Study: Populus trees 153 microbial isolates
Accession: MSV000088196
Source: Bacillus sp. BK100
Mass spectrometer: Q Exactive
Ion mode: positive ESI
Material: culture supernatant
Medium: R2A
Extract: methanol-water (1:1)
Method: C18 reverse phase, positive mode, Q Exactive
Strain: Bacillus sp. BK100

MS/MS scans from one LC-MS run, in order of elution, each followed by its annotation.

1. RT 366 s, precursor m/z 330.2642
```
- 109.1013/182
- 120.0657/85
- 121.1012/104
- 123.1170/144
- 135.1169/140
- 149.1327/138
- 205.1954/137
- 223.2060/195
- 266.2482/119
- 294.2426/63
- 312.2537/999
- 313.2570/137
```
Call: Likely formula C18H35NO4 ([M+H]+, ion C18H36NO4+). Confidence 0.92.
Fragment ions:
- 312.2537 C18H34NO3+ loss of H2O
- 294.2426 C18H32NO2+ loss of 2 H2O
- 266.2482 C17H32NO+ loss of CH2O2 + H2O
- 223.2060 C15H27O+
- 205.1954 C15H25+
- 149.1327 C11H17+
- 135.1169 C10H15+
- 123.1170 C9H15+
- 121.1012 C9H13+
- 109.1013 C8H13+

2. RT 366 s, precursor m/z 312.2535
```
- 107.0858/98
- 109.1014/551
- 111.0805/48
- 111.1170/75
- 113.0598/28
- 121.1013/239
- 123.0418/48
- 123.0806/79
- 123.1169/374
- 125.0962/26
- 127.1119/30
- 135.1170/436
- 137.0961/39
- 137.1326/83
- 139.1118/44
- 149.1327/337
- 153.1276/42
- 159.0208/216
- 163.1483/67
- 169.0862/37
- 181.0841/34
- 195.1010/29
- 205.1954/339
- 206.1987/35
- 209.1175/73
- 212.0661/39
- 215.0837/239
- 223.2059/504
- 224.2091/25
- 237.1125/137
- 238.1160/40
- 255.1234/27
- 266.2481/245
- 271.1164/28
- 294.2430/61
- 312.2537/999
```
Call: Ion formula C18H34NO3+; adduct and structure open. Confidence 1.00.
Fragment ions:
- 312.2537 C18H34NO3+ (precursor)
- 294.2430 C18H32NO2+ loss of H2O
- 266.2481 C17H32NO+ loss of CH2O2
- 223.2059 C15H27O+ loss of C3H7NO2
- 205.1954 C15H25+
- 169.0862 C9H13O3+
- 163.1483 C12H19+
- 153.1276 C10H17O+
- 149.1327 C11H17+
- 139.1118 C9H15O+
- 137.1326 C10H17+
- 137.0961 C9H13O+
- 135.1170 C10H15+
- 127.1119 C8H15O+
- 125.0962 C8H13O+
- 123.1169 C9H15+
- 123.0806 C8H11O+
- 121.1013 C9H13+
- 113.0598 C6H9O2+
- 111.1170 C8H15+
- 111.0805 C7H11O+
- 109.1014 C8H13+
- 107.0858 C8H11+

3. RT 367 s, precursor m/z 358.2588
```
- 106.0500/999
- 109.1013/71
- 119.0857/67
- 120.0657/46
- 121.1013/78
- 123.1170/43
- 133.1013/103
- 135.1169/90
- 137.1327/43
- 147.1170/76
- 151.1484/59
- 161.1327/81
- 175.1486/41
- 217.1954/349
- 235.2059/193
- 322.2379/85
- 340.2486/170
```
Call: Likely formula C19H35NO5 ([M+H]+, ion C19H36NO5+). Likely class: Carboxylic acids and derivatives. Confidence 0.92.
Fragment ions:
- 340.2486 C19H34NO4+ loss of H2O
- 322.2379 C19H32NO3+ loss of 2 H2O
- 235.2059 C16H27O+
- 217.1954 C16H25+
- 175.1486 C13H19+
- 161.1327 C12H17+
- 151.1484 C11H19+
- 147.1170 C11H15+
- 137.1327 C10H17+
- 135.1169 C10H15+
- 133.1013 C10H13+
- 123.1170 C9H15+
- 121.1013 C9H13+
- 119.0857 C9H11+
- 109.1013 C8H13+
- 106.0500 C3H8NO3+

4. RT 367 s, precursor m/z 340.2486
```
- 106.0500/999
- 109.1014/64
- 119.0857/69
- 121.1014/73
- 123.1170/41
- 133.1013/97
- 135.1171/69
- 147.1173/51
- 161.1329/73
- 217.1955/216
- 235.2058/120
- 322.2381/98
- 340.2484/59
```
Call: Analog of FA 14:1 amide of serine; mass difference +26.0157, +C2H2. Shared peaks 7, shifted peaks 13. Formula C19H33NO4, [M+H]+. Treat the relationship as a lead only. Possibly an in-source product of 3.
Fragment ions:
- 340.2484 C19H34NO4+ (precursor)
- 322.2381 C19H32NO3+ loss of H2O
- 235.2058 C16H27O+
- 217.1955 C16H25+
- 161.1329 C12H17+
- 147.1173 C11H15+
- 135.1171 C10H15+
- 133.1013 C10H13+
- 123.1170 C9H15+
- 121.1014 C9H13+
- 119.0857 C9H11+
- 109.1014 C8H13+
- 106.0500 C3H8NO3+

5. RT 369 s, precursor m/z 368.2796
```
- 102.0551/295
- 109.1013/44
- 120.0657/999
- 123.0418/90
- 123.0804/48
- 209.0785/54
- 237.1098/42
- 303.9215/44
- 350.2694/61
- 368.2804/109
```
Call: Ion formula C21H38NO4+; adduct and structure open. Confidence 1.00.
Fragment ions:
- 368.2804 C21H38NO4+ (precursor)
- 350.2694 C21H36NO3+ loss of H2O
- 123.0804 C8H11O+
- 109.1013 C8H13+
- 102.0551 C4H8NO2+

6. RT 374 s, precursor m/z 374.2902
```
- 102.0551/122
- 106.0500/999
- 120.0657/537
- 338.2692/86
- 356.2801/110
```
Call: Likely formula C20H39NO5 ([M+H]+, ion C20H40NO5+). Likely class: Carboxylic acids and derivatives. Confidence 0.99.
Structure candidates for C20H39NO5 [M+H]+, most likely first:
- CCCCCCCCCCCCCCC(O)CC(=O)NC(CO)C(=O)O (in silico) 15%
- other 85%
Fragment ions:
- 356.2801 C20H38NO4+ loss of H2O
- 338.2692 C20H36NO3+ loss of 2 H2O
- 106.0500 C3H8NO3+
- 102.0551 C4H8NO2+

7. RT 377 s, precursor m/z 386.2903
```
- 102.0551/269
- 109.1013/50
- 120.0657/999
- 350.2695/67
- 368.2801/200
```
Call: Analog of Thr-C15:0 (CCCCCCCCCCCCCCC(=O)NC(C(=O)O)C(C)O); mass difference +42.0106, +C2H2O. (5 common, 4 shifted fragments) Likely C21H39NO5, observed as [M+H]+. The formula is firmer than the structure.
Fragment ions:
- 368.2801 C21H38NO4+ loss of H2O
- 350.2695 C21H36NO3+ loss of 2 H2O
- 109.1013 C8H13+
- 102.0551 C4H8NO2+

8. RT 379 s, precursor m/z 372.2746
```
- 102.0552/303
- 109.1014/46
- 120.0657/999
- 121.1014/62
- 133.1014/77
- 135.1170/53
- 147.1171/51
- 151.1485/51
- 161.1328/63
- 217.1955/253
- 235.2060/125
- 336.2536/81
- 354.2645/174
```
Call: Level 3: related to the [M+H]+ ion of 3-hydroxylauroyl homoserine, CCCCCCCCCC(O)CC(=O)NC(CCO)C(=O)O, with +C4H6 (+54.0470 Da). 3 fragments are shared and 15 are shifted. That gives C20H37NO5 ([M+H]+). The link is tentative.
Fragment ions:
- 354.2645 C20H36NO4+ loss of H2O
- 336.2536 C20H34NO3+ loss of 2 H2O
- 235.2060 C16H27O+
- 161.1328 C12H17+
- 151.1485 C11H19+
- 147.1171 C11H15+
- 135.1170 C10H15+
- 133.1014 C10H13+
- 121.1014 C9H13+
- 109.1014 C8H13+
- 102.0552 C4H8NO2+

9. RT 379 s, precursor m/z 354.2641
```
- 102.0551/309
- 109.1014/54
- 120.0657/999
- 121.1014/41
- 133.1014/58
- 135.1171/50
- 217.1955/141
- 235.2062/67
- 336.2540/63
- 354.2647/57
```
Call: Level 3: related to FA 14:1 amide of threonine, with +C2H2 (+26.0157 Da). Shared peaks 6, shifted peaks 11. Likely C20H35NO4, observed as [M+H]+. Reads as C2H2 more (two carbons and a double bond). The scaffold is a hypothesis. Co-elutes with 8, which gives this ion as a fragment: possibly formed in the source.
Fragment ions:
- 354.2647 C20H36NO4+ (precursor)
- 336.2540 C20H34NO3+ loss of H2O
- 235.2062 C16H27O+
- 217.1955 C16H25+
- 135.1171 C10H15+
- 133.1014 C10H13+
- 121.1014 C9H13+
- 109.1014 C8H13+
- 102.0551 C4H8NO2+

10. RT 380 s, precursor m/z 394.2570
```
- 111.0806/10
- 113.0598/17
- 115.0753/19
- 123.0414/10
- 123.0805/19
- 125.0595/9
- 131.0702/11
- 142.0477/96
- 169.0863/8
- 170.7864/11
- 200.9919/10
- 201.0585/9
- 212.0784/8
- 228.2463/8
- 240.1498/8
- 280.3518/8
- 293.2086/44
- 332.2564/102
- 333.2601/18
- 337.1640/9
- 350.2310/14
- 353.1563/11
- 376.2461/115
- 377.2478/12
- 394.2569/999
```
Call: Likely formula C20H37NO5 ([M+Na]+, ion C20H37NNaO5+). Confidence 0.94.
Fragment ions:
- 394.2569 C20H37NNaO5+ (precursor)
- 376.2461 C20H35NNaO4+ loss of H2O
- 350.2310 C18H33NNaO4+ loss of C2H4O
- 332.2564 C19H35NNaO2+ loss of CH2O3
- 293.2086 C16H30NaO3+
- 169.0863 C9H13O3+
- 142.0477 C4H9NNaO3+
- 131.0702 C6H11O3+
- 125.0595 C7H9O2+
- 123.0805 C8H11O+
- 123.0414 C5H8NaO2+
- 115.0753 C6H11O2+
- 113.0598 C6H9O2+
- 111.0806 C7H11O+

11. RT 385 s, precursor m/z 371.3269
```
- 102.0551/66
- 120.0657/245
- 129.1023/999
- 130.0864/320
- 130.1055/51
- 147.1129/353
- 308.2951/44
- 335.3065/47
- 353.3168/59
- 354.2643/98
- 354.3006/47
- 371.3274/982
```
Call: Ion formula C21H43N2O3+; adduct and structure open. Likely class: Carboxylic acids and derivatives. Confidence 1.00.
Fragment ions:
- 371.3274 C21H43N2O3+ (precursor)
- 354.3006 C21H40NO3+ loss of NH3
- 353.3168 C21H41N2O2+ loss of H2O
- 335.3065 C21H39N2O+ loss of 2 H2O
- 308.2951 C20H38NO+ loss of CH5NO2
- 147.1129 C6H15N2O2+
- 130.0864 C6H12NO2+
- 102.0551 C4H8NO2+

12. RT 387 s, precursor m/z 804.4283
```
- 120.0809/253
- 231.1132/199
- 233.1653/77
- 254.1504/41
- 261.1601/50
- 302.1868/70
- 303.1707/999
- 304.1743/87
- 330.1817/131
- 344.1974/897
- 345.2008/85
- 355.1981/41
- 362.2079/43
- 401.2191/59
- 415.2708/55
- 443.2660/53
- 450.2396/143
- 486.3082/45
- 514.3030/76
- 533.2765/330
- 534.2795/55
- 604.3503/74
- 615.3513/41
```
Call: Likely formula C42H57N7O9 ([M+H]+, ion C42H58N7O9+). Confidence 0.98.
Structure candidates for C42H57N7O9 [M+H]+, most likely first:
- CC=C1NC(=O)C(C)NC(=O)C(C(C)C)NC(=O)C(NC(=O)C(Cc2ccccc2)NC(=O)C(CC(C)C)NC(=O)C(Cc2ccccc2)NC(C)=O)C(C)OC1=O 44%
- other 56%
Fragment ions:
- 615.3513 C31H47N6O7+
- 443.2660 C24H35N4O4+
- 401.2191 C21H29N4O4+
- 362.2079 C19H28N3O4+
- 355.1981 C16H27N4O5+
- 344.1974 C19H26N3O3+
- 330.1817 C18H24N3O3+
- 303.1707 C17H23N2O3+
- 302.1868 C17H24N3O2+
- 261.1601 C15H21N2O2+
- 254.1504 C12H20N3O3+
- 233.1653 C14H21N2O+
- 231.1132 C13H15N2O2+

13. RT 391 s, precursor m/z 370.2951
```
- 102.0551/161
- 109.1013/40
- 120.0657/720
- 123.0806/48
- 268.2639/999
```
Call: Ion formula C21H40NO4+; adduct and structure open. Likely class: Carboxylic acids and derivatives. Confidence 1.00.
Fragment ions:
- 268.2639 C17H34NO+
- 123.0806 C8H11O+
- 109.1013 C8H13+
- 102.0551 C4H8NO2+

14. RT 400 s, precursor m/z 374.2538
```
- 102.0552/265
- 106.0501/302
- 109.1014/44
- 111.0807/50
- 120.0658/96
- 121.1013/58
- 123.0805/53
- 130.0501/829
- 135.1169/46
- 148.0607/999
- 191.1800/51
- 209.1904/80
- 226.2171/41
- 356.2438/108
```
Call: Likely formula C19H35NO6 ([M+H]+, ion C19H36NO6+). Likely class: Carboxylic acids and derivatives. Confidence 0.94.
Structure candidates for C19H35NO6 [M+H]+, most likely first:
- 3-hydroxytetradecanoyl glutamic acid, CCCCCCCCCCCC(O)CC(=O)NC(CCC(=O)O)C(=O)O (in silico) 12%
- other 88%
Fragment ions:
- 356.2438 C19H34NO5+ loss of H2O
- 226.2171 C14H28NO+
- 209.1904 C14H25O+
- 191.1800 C14H23+
- 148.0607 C5H10NO4+
- 135.1169 C10H15+
- 130.0501 C5H8NO3+
- 123.0805 C8H11O+
- 121.1013 C9H13+
- 111.0807 C7H11O+
- 109.1014 C8H13+
- 106.0501 C3H8NO3+
- 102.0552 C4H8NO2+

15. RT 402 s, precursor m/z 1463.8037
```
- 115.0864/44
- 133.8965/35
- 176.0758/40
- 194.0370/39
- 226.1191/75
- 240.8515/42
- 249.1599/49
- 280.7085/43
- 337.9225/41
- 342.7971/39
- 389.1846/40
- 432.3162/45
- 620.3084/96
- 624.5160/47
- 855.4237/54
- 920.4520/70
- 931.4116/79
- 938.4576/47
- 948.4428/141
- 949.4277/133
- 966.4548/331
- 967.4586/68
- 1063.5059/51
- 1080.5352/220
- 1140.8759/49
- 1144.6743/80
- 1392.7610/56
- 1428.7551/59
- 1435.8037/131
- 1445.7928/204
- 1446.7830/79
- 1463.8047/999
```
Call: Likely formula C72H110N12O20 ([M+H]+, ion C72H111N12O20+). Likely class: Peptidomimetics. Confidence 0.95.
Structure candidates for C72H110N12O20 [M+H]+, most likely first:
- SNA-60-367-2, CCC(C)C1N=C(O)C(Cc2ccc(O)cc2)N=C(O)C(CCC(N)=O)N=C(O)C2CCCN2C(=O)C(C)N=C(O)C(CCC(=O)O)N=C(O)C(C(C)O)N=C(O)C(NC(=O)C(CCCN)NC(=O)C(CCC(=O)O)NC(=O)CC(O)CCCCCCCCCCC(C)C)Cc2ccc(cc2)OC1=O 42%
- Plipistatin, CCCCCCCCCCCCCC(O)CC(=O)NC(CCC(=O)O)C(=O)NC(CCCN)C(=O)NC1Cc2ccc(cc2)OC(=O)C(C(C)CC)NC(=O)C(Cc2ccc(O)cc2)NC(=O)C(CCC(N)=O)NC(=O)C2CCCN2C(=O)C(C)NC(=O)C(CCC(=O)O)NC(=O)C(C(C)O)NC1=O 15%
- CCCCCCCCCCCC(C)CC(O)C(=O)NC(CCC(=O)O)C(=O)NC(CCCN)C(=O)NC1Cc2ccc(cc2)OC(=O)C(C(C)CC)NC(=O)C(Cc2ccc(O)cc2)NC(=O)C(CCC(N)=O)NC(=O)C2CCCN2C(=O)C(C)NC(=O)C(CCC(=O)O)NC(=O)C(C(C)O)NC1=O 3%
- other 40%
Fragment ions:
- 1463.8047 C72H111N12O20+ (precursor)
- 1446.7830 C72H108N11O20+ loss of NH3
- 1445.7928 C72H109N12O19+ loss of H2O
- 1392.7610 C70H106N9O20+ loss of C2H5N3
- 249.1599 C14H21N2O2+
- 226.1191 C10H16N3O3+
- 115.0864 C5H11N2O+

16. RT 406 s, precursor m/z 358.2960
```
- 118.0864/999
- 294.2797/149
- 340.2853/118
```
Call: Ion formula C20H40NO4+; adduct and structure open. Likely class: Carboxylic acids and derivatives. Confidence 1.00.
Fragment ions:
- 340.2853 C20H38NO3+ loss of H2O
- 294.2797 C19H36NO+ loss of CH2O2 + H2O
- 118.0864 C5H12NO2+

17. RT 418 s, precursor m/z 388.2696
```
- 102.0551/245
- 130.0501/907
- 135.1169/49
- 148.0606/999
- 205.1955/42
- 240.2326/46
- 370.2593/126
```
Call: Likely formula C20H37NO6 ([M+H]+, ion C20H38NO6+). Likely class: Carboxylic acids and derivatives. Confidence 0.97.
Fragment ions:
- 370.2593 C20H36NO5+ loss of H2O
- 240.2326 C15H30NO+
- 205.1955 C15H25+
- 148.0606 C5H10NO4+
- 135.1169 C10H15+
- 130.0501 C5H8NO3+
- 102.0551 C4H8NO2+

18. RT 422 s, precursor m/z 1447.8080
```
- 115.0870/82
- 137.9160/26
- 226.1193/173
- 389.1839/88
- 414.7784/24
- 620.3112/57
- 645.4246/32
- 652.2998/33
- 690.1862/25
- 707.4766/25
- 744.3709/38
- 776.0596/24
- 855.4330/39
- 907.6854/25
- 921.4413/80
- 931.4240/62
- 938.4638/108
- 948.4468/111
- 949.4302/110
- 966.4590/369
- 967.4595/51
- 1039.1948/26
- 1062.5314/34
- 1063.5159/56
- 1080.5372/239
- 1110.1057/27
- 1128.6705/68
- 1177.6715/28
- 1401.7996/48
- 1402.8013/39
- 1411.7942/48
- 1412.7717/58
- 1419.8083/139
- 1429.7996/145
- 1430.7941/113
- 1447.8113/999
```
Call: Ion formula C72H111N12O19+; adduct and structure open. Likely class: Peptidomimetics. Confidence 0.91.
Structure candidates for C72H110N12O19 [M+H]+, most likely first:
- SNA-60-367-14, CCCCCCCCCCCCCCCC(=O)NC(CCC(=O)O)C(=O)NC(CCCN)C(=O)NC1Cc2ccc(cc2)OC(=O)C(C(C)CC)NC(=O)C(Cc2ccc(O)cc2)NC(=O)C(CCC(N)=O)NC(=O)C2CCCN2C(=O)C(C)NC(=O)C(CCC(=O)O)NC(=O)C(C(C)O)NC1=O 20%
- other 80%
Fragment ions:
- 1447.8113 C72H111N12O19+ (precursor)
- 1429.7996 C72H109N12O18+ loss of H2O
- 1412.7717 C72H106N11O18+ loss of H2O + NH3
- 389.1839 C20H21N8O+
- 226.1193 C10H16N3O3+
- 115.0870 C5H11N2O+
